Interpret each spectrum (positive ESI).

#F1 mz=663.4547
Low (up to 10%) | 147.117	307.111	384.141	497.273	609.398
Mid (10 to 30%) | 251.048	328.083	440.206	496.273	552.334	608.397
High (30 to 70%) | 327.078	383.142 [C22H24O4P+]	551.331	607.394
Top (over 70%) | 439.204 [C26H32O4P+]	495.268	663.457 [C42H64O4P+ precursor]
Result: Neutral formula C42H63O4P ([M+H]+); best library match Tris(2,4-di-tert-butylphenyl)phosphate, SMILES CC(C)(C)c1ccc(OP(=O)(Oc2ccc(C(C)(C)C)cc2C(C)(C)C)Oc2ccc(C(C)(C)C)cc2C(C)(C)C)c(C(C)(C)C)c1. Compound class: Organic phosphoric acids and derivatives. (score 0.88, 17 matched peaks). Retention 9.4 min.

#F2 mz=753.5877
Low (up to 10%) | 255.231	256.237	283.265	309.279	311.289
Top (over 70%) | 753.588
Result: Not annotated. Retention 9.3 min.

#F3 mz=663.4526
Low (up to 10%) | 147.117	307.106	441.212	552.333 [C34H49O4P+•]	607.294
Mid (10 to 30%) | 251.047	328.080	384.143	440.201	496.272 [C30H41O4P+•]	551.326 [C34H48O4P+]	608.394
High (30 to 70%) | 327.079	383.142 [C22H24O4P+]	439.202 [C26H32O4P+]	495.265 [C30H40O4P+]
Top (over 70%) | 607.390 [C38H56O4P+ (C4H8 lost)]	663.452 [C42H64O4P+ precursor]
Result: Tentative: Tris(2,4-di-tert-butylphenyl)phosphate (C42H63O4P, [M+H]+), C(C)(C)(C)c1cc(C(C)(C)C)ccc1OP(=O)(Oc1ccc(C(C)(C)C)cc1C(C)(C)C)Oc1ccc(C(C)(C)C)cc1C(C)(C)C, or a close isomer. Compound class: Organic acids and derivatives / Organic phosphoric acids and derivatives. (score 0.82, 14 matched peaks). Retention 9.4 min.

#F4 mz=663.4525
Low (up to 10%) | 147.117	252.050	307.110	328.083	384.145	552.332 [C34H49O4P+•]	609.399
Mid (10 to 30%) | 251.046	327.078	383.139 [C22H24O4P+]	440.206	496.268	608.393
High (30 to 70%) | 439.202 [C26H32O4P+]	495.264 [C30H40O4P+]	551.326 [C34H48O4P+]
Top (over 70%) | 607.389 [C38H56O4P+ (C4H8 lost)]	663.452 [C42H64O4P+ precursor]
Result: Level 2: Tris(2,4-di-tert-butylphenyl)phosphate | C42H63O4P | [M+H]+ | CC(C)(C)c1ccc(OP(=O)(Oc2ccc(C(C)(C)C)cc2C(C)(C)C)Oc2ccc(C(C)(C)C)cc2C(C)(C)C)c(C(C)(C)C)c1. (Organic acids and derivatives / Organic phosphoric acids and derivatives). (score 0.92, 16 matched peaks). Retention 9.3 min.

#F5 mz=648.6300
Low (up to 10%) | 83.085	84.088	253.272	612.615	616.607	632.632	634.622
Mid (10 to 30%) | 252.268 [C17H34N+]	265.271	282.277	631.622
High (30 to 70%) | 630.617 [C42H80NO2+ (H2O lost)]
Top (over 70%) | 264.270
Result: [M+H]+ of Cer 18:1;O2/24:1, C42H81NO3 (rule-based lipid annotation). Retention 10.1 min.

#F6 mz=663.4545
Low (up to 10%) | 147.118	307.111	328.077	363.166	384.138	609.395
Mid (10 to 30%) | 251.046	440.207	496.271	551.326 [C34H48O4P+]	552.332
High (30 to 70%) | 327.079	383.143	608.396
Top (over 70%) | 439.204 [C26H32O4P+]	495.267 [C30H40O4P+]	607.392 [C38H56O4P+ (C4H8 lost)]	663.453 [C42H64O4P+ precursor]
Result: Neutral formula C42H63O4P ([M+H]+); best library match Tris(2,4-di-tert-butylphenyl)phosphate, SMILES O(c1ccc(C(C)(C)C)cc1C(C)(C)C)P(=O)(Oc1ccc(C(C)(C)C)cc1C(C)(C)C)Oc1ccc(C(C)(C)C)cc1C(C)(C)C. Class: Organic acids and derivatives > Organic phosphoric acids and derivatives. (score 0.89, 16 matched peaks). Retention 9.4 min.

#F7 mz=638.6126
Low (up to 10%) | 121.102	227.202	236.236 [C16H30N+]	250.252 [C17H32N+]	312.299	357.285	590.585 [C39H76NO2+ (CH4O2 lost)]	603.592	622.607
Mid (10 to 30%) | 252.269 [C17H34N+]	265.272	282.280	309.277 [C20H37O2+]	311.297	602.587 [C40H76NO2+ (2 H2O lost)]	621.596
High (30 to 70%) | 620.595 [C40H78NO3+ (H2O lost)]
Top (over 70%) | 264.269 [C18H34N+]
Result: Likely formula C40H79NO4 ([M+H]+, ion C40H80NO4+). (p = 0.95). Retention 9.2 min.

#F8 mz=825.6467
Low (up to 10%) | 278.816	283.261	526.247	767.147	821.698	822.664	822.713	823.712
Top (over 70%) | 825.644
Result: Unknown. Retention 9.7 min.

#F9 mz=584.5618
Low (up to 10%) | 95.084	97.103	123.116 [C9H15+]	255.235	268.263 [C17H34NO+]	268.297	281.303	316.324	524.500	548.540 [C36H70NO2+ (2 H2O lost)]	549.537	568.550
Mid (10 to 30%) | 280.298 [C19H38N+]	299.315	567.553
High (30 to 70%) | 298.310 [C19H40NO+]
Top (over 70%) | 566.551 [C36H72NO3+ (H2O lost)]	584.561 [C36H74NO4+ precursor]
Result: Likely formula C36H73NO4 ([M+H]+, ion C36H74NO4+). Class: Sphingolipids. (p = 0.98). Retention 8.9 min.

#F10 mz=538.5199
Low (up to 10%) | 252.269 [C17H34N+]	283.282	490.496	502.499 [C34H64NO+ (2 H2O lost)]
Mid (10 to 30%) | 265.272	282.278 [C18H36NO+]	521.514
High (30 to 70%) | 520.509 [C34H66NO2+ (H2O lost)]
Top (over 70%) | 264.268 [C18H34N+]
Result: ceramide; Cer 18:1;O2/16:0; C34H67NO3; [M+H]+. Retention 8.9 min.

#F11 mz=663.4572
Low (up to 10%) | 147.117	328.086	441.215	497.271	609.392
Mid (10 to 30%) | 251.047	384.145	440.209	496.272	551.333	552.337	608.394
High (30 to 70%) | 327.079	383.140 [C22H24O4P+]
Top (over 70%) | 439.203 [C26H32O4P+]	495.267 [C30H40O4P+]	607.392 [C38H56O4P+ (C4H8 lost)]	663.455 [C42H64O4P+ precursor]
Result: Tris(2,4-di-tert-butylphenyl)phosphate, C42H63O4P, [M+H]+, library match (level 2). SMILES CC(C)(C)c1ccc(OP(=O)(Oc2ccc(C(C)(C)C)cc2C(C)(C)C)Oc2ccc(C(C)(C)C)cc2C(C)(C)C)c(C(C)(C)C)c1. Belongs to Organic acids and derivatives / Organic phosphoric acids and derivatives. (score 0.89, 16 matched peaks). Retention 9.4 min.

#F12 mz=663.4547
Low (up to 10%) | 262.249	328.085	384.143	497.274	552.331	609.408	646.626
Mid (10 to 30%) | 251.045	383.142	440.206	496.268	551.328 [C34H48O4P+]	608.394
High (30 to 70%) | 327.078 [C18H16O4P+]	439.203 [C26H32O4P+]	495.265 [C30H40O4P+]
Top (over 70%) | 607.390 [C38H56O4P+ (C4H8 lost)]	663.454 [C42H64O4P+ precursor]
Result: [M+H]+ of Tris(2,4-di-tert-butylphenyl)phosphate (C42H63O4P); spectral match. CC(C)(C)c1ccc(OP(=O)(Oc2ccc(C(C)(C)C)cc2C(C)(C)C)Oc2ccc(C(C)(C)C)cc2C(C)(C)C)c(C(C)(C)C)c1. Class: Organic acids and derivatives > Organic phosphoric acids and derivatives. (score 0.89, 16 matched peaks). Retention 9.3 min.

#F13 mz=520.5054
Low (up to 10%) | 83.047	97.099	107.087	121.084	138.127	156.104	157.123	211.196	264.233 [C17H30NO+]	283.264	284.259	503.491	518.347	518.450
Mid (10 to 30%) | 282.283	520.512 [C34H66NO2+ precursor]
High (30 to 70%) | 265.271
Top (over 70%) | 264.268 [C18H34N+]
Result: Cer 18:1;O2/16:0, C34H67NO3, [M+H-H2O]+; ceramide by its class-specific fragments. Retention 9.0 min.

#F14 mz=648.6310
Low (up to 10%) | 82.065	283.287	612.603 [C42H78NO+ (2 H2O lost)]	613.606
Mid (10 to 30%) | 252.270	265.274	282.281	631.623
High (30 to 70%) | 630.620 [C42H80NO2+ (H2O lost)]
Top (over 70%) | 264.268 [C18H34N+]
Result: Cer 18:1;O2/24:1, C42H81NO3, [M+H]+; ceramide by its class-specific fragments. Retention 10.0 min.

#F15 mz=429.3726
Low (up to 10%) | 119.084	136.086	161.059 [C10H9O2+]	166.096	176.084	177.089	201.139	219.133	275.210	427.395
Mid (10 to 30%) | 137.096 [C9H13O+]	149.097	163.110	164.084	191.107 [C12H15O2+]	205.125
High (30 to 70%) | 429.372 [C29H49O2+ precursor]
Top (over 70%) | 165.091 [C10H13O2+]
Result: Ion formula C29H49O2+; adduct and structure open. (p = 0.99). Retention 9.2 min.

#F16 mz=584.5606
Low (up to 10%) | 83.086	95.084	97.100 [C7H13+]	255.229	268.264	268.298 [C18H38N+]	286.274	299.315	316.321 [C19H42NO2+]	524.504	549.544	568.556
Mid (10 to 30%) | 280.300 [C19H38N+]	298.310 [C19H40NO+]	548.541 [C36H70NO2+ (2 H2O lost)]
High (30 to 70%) | 567.553
Top (over 70%) | 566.551 [C36H72NO3+ (H2O lost)]	584.561 [C36H74NO4+ precursor]
Result: Likely formula C36H73NO4 ([M+H]+, ion C36H74NO4+). Class: Sphingolipids. (p = 0.99). Retention 8.9 min.

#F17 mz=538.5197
Low (up to 10%) | 82.066	252.268 [C17H34N+]	283.284	490.499	502.499 [C34H64NO+ (2 H2O lost)]	503.501	522.517
Mid (10 to 30%) | 265.273	282.279 [C18H36NO+]	521.511
High (30 to 70%) | 520.510
Top (over 70%) | 264.269 [C18H34N+]
Result: Fragments are those of a ceramide. Mass fits Cer 18:1;O2/16:0, C34H67NO3, as [M+H]+. Retention 8.9 min.

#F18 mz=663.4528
Low (up to 10%) | 147.115	307.110	328.081	441.208	609.397
Mid (10 to 30%) | 384.142	440.205	496.270	551.330	552.328	608.395 [C38H57O4P+•]
High (30 to 70%) | 251.046	327.077 [C18H16O4P+]	383.139 [C22H24O4P+]
Top (over 70%) | 439.202 [C26H32O4P+]	495.265 [C30H40O4P+]	607.389 [C38H56O4P+ (C4H8 lost)]	663.451 [C42H64O4P+ precursor]
Result: Level 2: Tris(2,4-di-tert-butylphenyl)phosphate | C42H63O4P | [M+H]+ | CC(C)(C)c1ccc(OP(=O)(Oc2ccc(C(C)(C)C)cc2C(C)(C)C)Oc2ccc(C(C)(C)C)cc2C(C)(C)C)c(C(C)(C)C)c1. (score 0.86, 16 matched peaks). Retention 9.4 min.

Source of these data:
Source: Homo sapiens
Mass spectrometer: maXis
Study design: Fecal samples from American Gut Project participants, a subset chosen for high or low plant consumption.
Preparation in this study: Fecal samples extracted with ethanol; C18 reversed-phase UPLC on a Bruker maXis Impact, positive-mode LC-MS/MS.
This injection: method: C18 RP-UPLC, Bruker maXis Impact, positive mode; extract: ethanol; material: feces
Dataset: AGP high/low plant consumption subset
